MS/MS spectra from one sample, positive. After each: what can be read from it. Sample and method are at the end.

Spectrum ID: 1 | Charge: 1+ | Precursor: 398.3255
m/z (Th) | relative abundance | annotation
85.0273 | 23 | C4H5O2+
86.0320 | 1 | 
135.1158 | 1 | 
144.1010 | 3 | C7H14NO2+
219.2089 | 1 | C16H27+ loss of C7H17NO4
237.2210 | 1 | C16H29O+ loss of C7H15NO3
269.1745 | 1 | 
339.2523 | 4 | C20H35O4+ loss of C3H9N
340.2527 | 1 | 
398.3259 | 100 | precursor
END
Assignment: acylcarnitine; CAR 16:1; C23H43NO4; [M+H]+. tR 8.2 min.

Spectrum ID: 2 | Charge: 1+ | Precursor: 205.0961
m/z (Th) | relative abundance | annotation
117.0568 | 1 | 
118.0635 | 7 | C8H8N+ loss of C3H5NO2
130.0635 | 1 | 
132.0799 | 3 | C9H10N+ loss of C2H3NO2
142.0648 | 1 | 
143.0716 | 3 | 
144.0792 | 7 | C10H10N+ loss of CH3NO2
146.0589 | 26 | C9H8NO+ loss of C2H5NO
147.0634 | 2 | 
159.0906 | 6 | C10H11N2+ loss of CH2O2
170.0589 | 3 | C11H8NO+ loss of H2O + NH3
188.0694 | 100 | C11H10NO2+ loss of NH3
189.0725 | 10 | 
205.0957 | 30 | precursor
END
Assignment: Putatively Tryptophan (C11H12N2O2, [M+H]+): NC(Cc1c[nH]c2ccccc12)C(=O)O The isomer O=C(O)CNCc1c[nH]c2ccccc12 fits about as well. (Organoheterocyclic compounds > Indoles and derivatives). tR 2.8 min.

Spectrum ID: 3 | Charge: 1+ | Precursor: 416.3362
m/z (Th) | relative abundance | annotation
85.0278 | 21 | C4H5O2+
103.0375 | 1 | C4H7O3+
119.0854 | 4 | C9H11+
133.0626 | 1 | 
135.0827 | 1 | 
139.1123 | 1 | 
144.1007 | 4 | C7H14NO2+
145.0483 | 3 | C6H9O4+
175.9965 | 1 | 
184.0735 | 1 | 
274.1199 | 1 | 
306.1152 | 1 | 
339.2552 | 1 | 
357.2712 | 1 | 
398.3165 | 1 | 
409.6648 | 1 | 
414.3333 | 1 | 
416.3363 | 100 | 
END
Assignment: acylcarnitine; CAR 16:0;O; C23H45NO5; [M+H]+. Only the carbons, unsaturation and extra oxygens of the chain are known. tR 7.9 min.

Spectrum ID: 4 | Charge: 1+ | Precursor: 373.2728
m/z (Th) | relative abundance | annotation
87.9871 | 7 | 
142.0849 | 8 | 
147.1135 | 7 | 
161.1353 | 10 | 
170.1006 | 7 | 
173.1359 | 6 | 
211.1454 | 12 | C16H19+ loss of C8H18O3
238.2130 | 6 | 
239.1759 | 16 | C18H23+ loss of C6H14O3
241.1934 | 6 | C18H25+ loss of C6H12O3
245.1496 | 10 | C16H21O2+ loss of C8H16O
261.1929 | 8 | 
308.8394 | 7 | 
319.2299 | 6 | 
355.2601 | 100 | C24H35O2+ loss of H2O
356.2679 | 33 | 
371.2020 | 11 | 
373.2732 | 35 | precursor
END
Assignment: The ion is C24H37O3+. Likely class: Steroids and steroid derivatives. Confidence 0.99. tR 6.8 min.

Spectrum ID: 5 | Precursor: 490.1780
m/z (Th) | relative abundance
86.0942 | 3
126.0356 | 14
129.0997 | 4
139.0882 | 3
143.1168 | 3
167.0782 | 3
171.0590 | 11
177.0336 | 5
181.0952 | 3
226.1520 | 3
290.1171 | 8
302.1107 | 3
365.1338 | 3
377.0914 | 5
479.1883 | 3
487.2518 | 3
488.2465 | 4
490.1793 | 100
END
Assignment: No confident match or formula. tR 3.5 min.

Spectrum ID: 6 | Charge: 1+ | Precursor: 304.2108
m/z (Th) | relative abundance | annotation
85.0278 | 11 | C4H5O2+
97.1000 | 1 | C7H13+
106.0282 | 1 | C6H4NO+ loss of C9H26O4
125.0947 | 3 | C8H13O+ loss of C7H17NO4
143.1085 | 1 | 
144.1012 | 1 | C7H14NO2+ loss of C8H16O3
145.0514 | 2 | 
181.8945 | 1 | 
204.0911 | 1 | 
227.1275 | 3 | C12H19O4+ loss of C3H11NO
245.1384 | 2 | C12H21O5+ loss of C3H9N
257.0289 | 1 | 
261.0051 | 1 | 
268.8004 | 1 | 
273.0685 | 1 | 
295.0612 | 1 | 
298.7519 | 1 | 
304.2108 | 100 | precursor
END
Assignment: [M+H]+ of CAR 8:0;O, C15H29NO5 (rule-based lipid annotation). tR 4.3 min.

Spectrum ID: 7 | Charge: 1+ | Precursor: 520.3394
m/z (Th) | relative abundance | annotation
86.0951 | 2 | 
98.9841 | 5 | H4O4P+
104.1072 | 2 | 
106.0504 | 9 | C3H8NO3+
107.0842 | 3 | 
124.9360 | 2 | 
124.9987 | 5 | C2H6O4P+
184.0723 | 100 | C5H15NO4P+
185.0746 | 4 | 
337.2732 | 32 | C21H37O3+ loss of C5H14NO4P
338.2737 | 6 | 
350.2671 | 5 | C21H36NO3+ loss of C5H15O4P
417.2440 | 3 | 
473.2029 | 2 | 
478.7315 | 2 | 
504.2727 | 3 | 
518.3201 | 2 | 
520.3375 | 41 | precursor
END
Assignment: LPC 18:2, C26H50NO7P, [M+H]+; lysophosphatidylcholine by its class-specific fragments. tR 8.1 min.

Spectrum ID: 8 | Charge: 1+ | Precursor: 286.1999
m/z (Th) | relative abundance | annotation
83.0802 | 2 | 
85.0274 | 28 | C4H5O2+
86.0314 | 2 | 
97.1016 | 1 | 
104.0701 | 1 | 
125.0580 | 1 | 
125.0938 | 5 | C8H13O+ loss of C7H15NO3
129.0779 | 1 | 
136.0401 | 1 | 
144.1021 | 8 | C7H14NO2+ loss of C8H14O2
184.1703 | 2 | 
189.0080 | 1 | 
227.1247 | 11 | C12H19O4+ loss of C3H9N
229.1340 | 2 | 
233.0398 | 1 | 
247.0320 | 1 | 
264.1899 | 1 | 
286.1998 | 100 | precursor
END
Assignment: Fragments are those of a acylcarnitine. Mass fits CAR 8:1, C15H27NO4, as [M+H]+. Double-bond position and branching are not determined. tR 4.9 min.

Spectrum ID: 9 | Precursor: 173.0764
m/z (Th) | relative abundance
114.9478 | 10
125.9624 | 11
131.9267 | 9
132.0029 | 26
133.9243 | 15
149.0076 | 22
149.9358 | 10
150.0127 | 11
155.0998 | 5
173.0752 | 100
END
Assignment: Unknown. tR 6.2 min.

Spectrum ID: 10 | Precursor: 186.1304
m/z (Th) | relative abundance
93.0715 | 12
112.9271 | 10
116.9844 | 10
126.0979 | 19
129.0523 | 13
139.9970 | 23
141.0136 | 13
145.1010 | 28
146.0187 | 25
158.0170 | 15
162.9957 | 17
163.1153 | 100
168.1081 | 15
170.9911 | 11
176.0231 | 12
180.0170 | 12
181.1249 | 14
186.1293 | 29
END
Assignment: Not annotated. tR 5.2 min.

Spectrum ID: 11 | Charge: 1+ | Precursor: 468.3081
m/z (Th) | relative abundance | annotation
86.0954 | 2 | C5H12N+
104.1057 | 15 | C5H14NO+
105.1096 | 1 | 
124.9989 | 3 | C2H6O4P+
166.0632 | 1 | 
184.0726 | 37 | C5H15NO4P+
185.0755 | 2 | 
258.1089 | 1 | 
285.2409 | 2 | C17H33O3+ loss of C5H14NO4P
450.2978 | 4 | C22H45NO6P+ loss of H2O
451.2993 | 1 | 
465.3369 | 1 | 
466.3505 | 2 | 
468.3084 | 100 | precursor
END
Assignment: Fragments are those of a lysophosphatidylcholine. Mass fits LPC 14:0, C22H46NO7P, as [M+H]+. tR 7.7 min.

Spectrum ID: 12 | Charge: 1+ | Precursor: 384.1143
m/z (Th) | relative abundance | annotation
119.0344 | 2 | 
135.0637 | 1 | 
136.0609 | 7 | 
148.0595 | 4 | 
162.0764 | 14 | 
188.0557 | 8 | 
189.0655 | 2 | 
192.0508 | 9 | C7H6N5O2+ loss of C7H12O6
206.0682 | 7 | C13H8N3+ loss of CH10N2O8
234.0615 | 9 | C9H8N5O3+ loss of C5H10O5
235.0652 | 2 | 
235.1458 | 1 | 
252.0713 | 100 | C9H10N5O4+ from *n1cnc2c(NC(CC(=O)O)C(=O)O)ncnc21
252.2002 | 1 | 
253.0753 | 15 | 
254.0722 | 2 | 
364.6983 | 1 | 
384.1151 | 71 | precursor
END
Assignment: [M+H]+, C14H17N5O8, C1(n2cnc3c(NC(CC(=O)O)C(=O)O)ncnc32)OC(CO)C(O)C1O, S-N6-succinyladenosine [level 2] Regioisomers cannot be ruled out by MS2. Compound class: Purine nucleosides. tR 3.2 min.

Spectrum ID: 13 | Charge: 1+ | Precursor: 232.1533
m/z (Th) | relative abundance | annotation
85.0267 | 18 | C4H5O2+ loss of C7H17NO2
132.9593 | 2 | 
139.9983 | 2 | 
142.9570 | 4 | 
144.1004 | 3 | C7H14NO2+ loss of C4H8O2
144.9569 | 2 | 
165.0044 | 2 | 
172.9685 | 2 | 
173.0810 | 9 | C8H13O4+ loss of C3H9N
185.1143 | 2 | C10H17O3+ loss of CH5NO
186.0081 | 2 | 
187.0029 | 2 | 
188.0817 | 2 | 
190.9622 | 2 | 
190.9989 | 3 | 
192.9764 | 4 | 
226.0798 | 2 | 
232.1531 | 100 | precursor
END
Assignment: CAR 4:0, C11H21NO4, [M+H]+; acylcarnitine by its class-specific fragments. tR 1.5 min.

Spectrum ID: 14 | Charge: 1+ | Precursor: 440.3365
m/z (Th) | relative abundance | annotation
85.0273 | 15 | C4H5O2+
95.0850 | 3 | C7H11+
103.0363 | 1 | 
107.0867 | 1 | 
109.0987 | 1 | 
121.1003 | 1 | C9H13+
123.1168 | 1 | C9H15+
133.0961 | 1 | 
135.1152 | 1 | C10H15+
144.1022 | 3 | C7H14NO2+
145.0484 | 3 | C6H9O4+
197.0503 | 1 | 
219.2113 | 1 | 
261.2220 | 1 | 
279.2384 | 1 | 
438.2639 | 1 | 
438.3225 | 3 | 
440.3362 | 100 | precursor
END
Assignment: CAR 18:2;O, C25H45NO5, [M+H]+; acylcarnitine by its class-specific fragments. tR 7.7 min.

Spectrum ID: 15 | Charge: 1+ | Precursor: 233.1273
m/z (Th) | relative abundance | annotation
115.0501 | 2 | 
118.0631 | 2 | 
130.0625 | 6 | 
132.0586 | 3 | 
132.0800 | 19 | C9H10N+ from *Cc1c[nH]c2ccccc12
142.0650 | 6 | 
143.0711 | 12 | 
144.0800 | 9 | C10H10N+ loss of C3H7NO2
158.0869 | 2 | 
159.0914 | 24 | C10H11N2+ tryptophan immonium
170.0583 | 3 | C11H8NO+ loss of C2H9NO
170.0945 | 4 | 
172.1083 | 2 | 
174.0906 | 11 | C11H12NO+ loss of C2H5NO
188.0749 | 3 | 
216.1019 | 100 | C13H14NO2+ loss of NH3
217.1039 | 8 | 
233.1266 | 18 | precursor
END
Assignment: [M+H]+ of Tryptophan ethyl ester (C13H16N2O2); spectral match. c1cccc2[nH]cc(CC(N)C(=O)OCC)c12. tR 4.3 min.

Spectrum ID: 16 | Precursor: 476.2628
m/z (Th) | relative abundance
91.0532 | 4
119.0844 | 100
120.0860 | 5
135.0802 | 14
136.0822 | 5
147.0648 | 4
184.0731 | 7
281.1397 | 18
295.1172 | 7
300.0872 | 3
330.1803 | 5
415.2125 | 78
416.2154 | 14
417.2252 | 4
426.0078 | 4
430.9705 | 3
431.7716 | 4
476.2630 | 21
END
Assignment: No annotation. tR 7.5 min.

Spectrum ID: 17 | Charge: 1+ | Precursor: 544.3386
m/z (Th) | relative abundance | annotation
86.0956 | 4 | C5H12N+
88.0387 | 6 | C3H6NO2+
104.1066 | 23 | C5H14NO+
106.0493 | 11 | C3H8NO3+
124.9980 | 7 | C2H6O4P+
129.0555 | 4 | 
133.0998 | 3 | C10H13+
184.0729 | 72 | 
185.0776 | 6 | 
258.1126 | 4 | C15H16NO3+
260.0536 | 4 | 
287.2365 | 5 | C20H31O+
361.2731 | 24 | C23H37O3+ loss of C5H14NO4P
362.2779 | 5 | 
483.2439 | 5 | 
528.2709 | 6 | 
542.3228 | 13 | 
544.3387 | 100 | precursor
END
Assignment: Lipid: LPC 20:4 (C28H50NO7P, [M+H]+). tR 8.3 min.

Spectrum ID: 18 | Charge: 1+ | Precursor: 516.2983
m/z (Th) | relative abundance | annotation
126.0201 | 15 | C2H8NO3S+
147.1148 | 8 | 
159.1171 | 5 | 
171.1144 | 5 | 
175.1471 | 5 | 
208.0651 | 4 | 
213.1635 | 4 | 
319.2470 | 4 | C17H35O5+ loss of C9H11NO2S
337.2531 | 16 | 
355.2552 | 5 | 
450.2635 | 4 | C25H40NO4S+ loss of CH6O3
462.2689 | 29 | 
463.2644 | 9 | 
480.2750 | 100 | C26H42NO5S+ loss of 2 H2O
481.2838 | 13 | 
482.2624 | 4 | 
498.2925 | 5 | 
499.2943 | 6 | 
END
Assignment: Formula C26H45NO7S, ion [M+H]+. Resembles taurohyocholic acid (CC(CCC(=O)NCCS(=O)(=O)O)C1CCC2C3C(O)C(O)C4CC(O)CCC4(C)C3CCC12C) but not peak for peak; possibly an isomer. Class: Steroids and steroid derivatives. tR 5.4 min.

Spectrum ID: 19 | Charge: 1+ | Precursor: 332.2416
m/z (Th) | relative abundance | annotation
85.0275 | 21 | C4H5O2+
86.0295 | 1 | 
103.0373 | 2 | C4H7O3+
135.1158 | 1 | C10H15+ loss of C7H19NO5
144.1001 | 3 | C7H14NO2+ loss of C10H20O3
145.0480 | 7 | C6H9O4+ loss of C11H25NO
153.1275 | 2 | C10H17O+ loss of C7H17NO4
154.1305 | 1 | 
171.1388 | 1 | 
255.1560 | 3 | C14H23O4+ loss of C3H11NO
273.1692 | 2 | C14H25O5+ loss of C3H9N
274.1715 | 1 | 
332.2429 | 100 | precursor
END
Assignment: CAR 10:0;O, C17H33NO5, [M+H]+; acylcarnitine by its class-specific fragments. The places of the oxygens and of any double bond are not determined. tR 5.4 min.

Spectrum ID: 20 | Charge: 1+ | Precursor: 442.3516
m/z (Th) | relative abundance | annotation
85.0272 | 14 | C4H5O2+
95.0843 | 1 | C7H11+
103.0399 | 1 | 
137.0962 | 1 | C9H13O+
144.0996 | 1 | C7H14NO2+
145.0478 | 3 | C6H9O4+
169.0411 | 1 | 
221.2230 | 1 | C16H29+
245.2278 | 1 | 
263.2381 | 1 | 
383.2775 | 1 | C22H39O5+ loss of C3H9N
442.3513 | 100 | precursor
END
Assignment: Fragments are those of a acylcarnitine. Mass fits CAR 18:1;O, C25H47NO5, as [M+H]+. tR 8.2 min.

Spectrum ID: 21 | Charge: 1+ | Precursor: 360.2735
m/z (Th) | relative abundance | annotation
85.0278 | 17 | C4H5O2+
143.0827 | 1 | 
144.1009 | 4 | C7H14NO2+
145.0464 | 5 | 
163.1458 | 1 | C12H19+ loss of C7H19NO5
181.1606 | 2 | 
199.1687 | 1 | C12H23O2+ loss of C7H15NO3
212.1537 | 1 | 
230.0500 | 1 | 
274.9872 | 1 | 
283.1904 | 3 | C16H27O4+ loss of C3H11NO
309.0340 | 1 | 
337.0772 | 1 | 
341.2429 | 5 | 
342.2555 | 1 | 
343.2764 | 1 | 
344.1833 | 1 | 
360.2740 | 100 | precursor
END
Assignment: Level 3: CAR 12:0;O | C19H37NO5 | [M+H]+. The places of the oxygens and of any double bond are not determined. tR 6.3 min.

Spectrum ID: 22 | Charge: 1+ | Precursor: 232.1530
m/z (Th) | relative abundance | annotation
85.0269 | 23 | C4H5O2+ loss of C7H17NO2
86.0301 | 1 | 
98.9743 | 2 | 
144.1029 | 2 | 
145.0124 | 1 | 
148.9692 | 1 | 
158.0094 | 1 | 
173.0356 | 1 | 
173.0808 | 8 | C8H13O4+ loss of C3H9N
173.9618 | 1 | 
174.0866 | 1 | 
181.0026 | 1 | 
190.9618 | 1 | 
191.9711 | 1 | 
192.9675 | 2 | 
201.0155 | 1 | 
203.9927 | 1 | 
232.1529 | 100 | precursor
END
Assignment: The ion is C11H22NO4+. Confidence 0.99. tR 2.1 min.

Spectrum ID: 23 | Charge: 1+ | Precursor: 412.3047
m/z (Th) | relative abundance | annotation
81.0690 | 1 | C6H9+
85.0268 | 10 | C4H5O2+
95.0846 | 1 | C7H11+
109.1010 | 1 | C8H13+
121.1003 | 1 | C9H13+
144.0997 | 2 | C7H14NO2+
145.0488 | 3 | C6H9O4+
191.1780 | 1 | C14H23+
209.1908 | 1 | 
410.2873 | 1 | 
412.3051 | 100 | precursor
END
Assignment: [M+H]+ of CAR 16:2;O, C23H41NO5 (rule-based lipid annotation). tR 7.1 min.

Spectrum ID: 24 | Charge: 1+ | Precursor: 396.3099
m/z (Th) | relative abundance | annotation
81.0691 | 1 | C6H9+
83.0840 | 1 | C6H11+
85.0272 | 11 | C4H5O2+
95.0841 | 1 | C7H11+
144.1022 | 1 | C7H14NO2+
147.1135 | 1 | 
337.2348 | 1 | C20H33O4+ loss of C3H9N
396.3095 | 100 | precursor
END
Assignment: Level 3: CAR 16:2 | C23H41NO4 | [M+H]+. The chain is known only by its carbons and double bonds. tR 7.8 min.

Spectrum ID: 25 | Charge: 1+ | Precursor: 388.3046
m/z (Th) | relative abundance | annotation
85.0272 | 14 | C4H5O2+
144.1012 | 2 | C7H14NO2+
145.0482 | 3 | C6H9O4+
191.1802 | 1 | 
209.1885 | 1 | C14H25O+ loss of C7H17NO4
311.2256 | 2 | 
312.2235 | 1 | 
388.3043 | 100 | precursor
END
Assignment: Level 3: CAR 14:0;O | C21H41NO5 | [M+H]+. Only the carbons, unsaturation and extra oxygens of the chain are known. tR 7.1 min.

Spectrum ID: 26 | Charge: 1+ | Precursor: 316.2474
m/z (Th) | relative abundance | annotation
85.0268 | 16 | C4H5O2+
86.0307 | 2 | 
137.0400 | 1 | 
144.0998 | 2 | C7H14NO2+ loss of C10H20O2
150.0607 | 1 | 
155.1386 | 1 | 
168.9699 | 1 | 
212.9336 | 1 | 
224.9438 | 1 | 
226.1043 | 1 | 
255.0618 | 1 | 
257.1733 | 7 | C14H25O4+ loss of C3H9N
269.1481 | 1 | 
276.2973 | 1 | 
285.3517 | 1 | 
296.1453 | 1 | 
314.2285 | 1 | 
316.2467 | 100 | precursor
END
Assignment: acylcarnitine; CAR 10:0; C17H33NO4; [M+H]+. tR 6.4 min.

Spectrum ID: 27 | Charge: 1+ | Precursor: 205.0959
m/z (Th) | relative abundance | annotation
98.9746 | 7 | 
116.9858 | 3 | 
118.0635 | 9 | C8H8N+ loss of C3H5NO2
132.0789 | 5 | C9H10N+ loss of C2H3NO2
132.9562 | 4 | 
142.9524 | 3 | 
143.0702 | 6 | 
144.0799 | 6 | C10H10N+ loss of CH3NO2
146.0594 | 25 | C9H8NO+ loss of C2H5NO
147.0655 | 3 | 
158.9720 | 7 | 
159.0907 | 4 | C10H11N2+ loss of CH2O2
170.0581 | 5 | C11H8NO+ loss of H2O + NH3
176.9846 | 8 | 
188.0359 | 3 | 
188.0689 | 100 | C11H10NO2+ loss of NH3
189.0719 | 11 | 
205.0953 | 21 | precursor
END
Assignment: C11H12N2O2, [M+H]+: Tryptophan or an isomer (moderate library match). NC(Cc1c[nH]c2ccccc12)C(=O)O Ambiguous: O=C(O)CNCc1c[nH]c2ccccc12 fits too. tR 2.1 min.

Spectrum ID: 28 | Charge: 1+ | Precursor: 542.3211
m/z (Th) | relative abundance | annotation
86.0950 | 12 | C5H12N+
104.1049 | 33 | C5H14NO+
124.9985 | 9 | C2H6O4P+
184.0715 | 63 | C5H15NO4P+
185.0704 | 8 | 
359.2516 | 17 | 
410.0192 | 9 | 
448.7555 | 9 | 
453.2133 | 9 | 
481.2322 | 19 | 
494.3240 | 8 | 
498.4961 | 23 | 
503.2189 | 15 | 
518.9917 | 9 | 
524.3026 | 17 | 
540.2264 | 16 | 
540.3082 | 21 | 
542.3254 | 100 | precursor
END
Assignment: lysophosphatidylcholine; LPC 20:5; C28H48NO7P; [M+H]+. tR 7.9 min.

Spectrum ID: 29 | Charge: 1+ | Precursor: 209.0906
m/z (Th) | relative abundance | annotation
86.0978 | 5 | 
88.0362 | 2 | 
94.0648 | 38 | C6H8N+ from *c1ccccc1N
99.0071 | 7 | C4H3O3+ loss of C6H10N2
118.0646 | 14 | C8H8N+ loss of C2H5NO3
119.0668 | 3 | 
120.0440 | 12 | C7H6NO+ from *C(=O)c1ccccc1N
128.0461 | 4 | 
132.0429 | 5 | C8H6NO+ loss of C2H7NO2
136.0751 | 42 | C8H10NO+ from *CC(=O)c1ccccc1N
146.0590 | 49 | C9H8NO+ loss of CH5NO2
147.0625 | 5 | 
150.0551 | 10 | C8H8NO2+ loss of C2H5NO
163.0840 | 18 | C9H11N2O+ loss of CH2O2
164.0778 | 4 | 
174.0528 | 18 | C10H8NO2+ loss of H2O + NH3
192.0648 | 100 | C10H10NO3+ loss of NH3
209.0907 | 92 | precursor
END
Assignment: Neutral formula C10H12N2O3 ([M+H]+); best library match Kynurenine, SMILES Nc1ccccc1C(=O)CC(N)C(=O)O. tR 1.1 min.

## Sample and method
Organism or sample type: Mus musculus
Acquired on: maXis
Preparation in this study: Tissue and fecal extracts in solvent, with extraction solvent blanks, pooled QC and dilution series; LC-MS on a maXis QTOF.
Project: CalTech murine model autism study
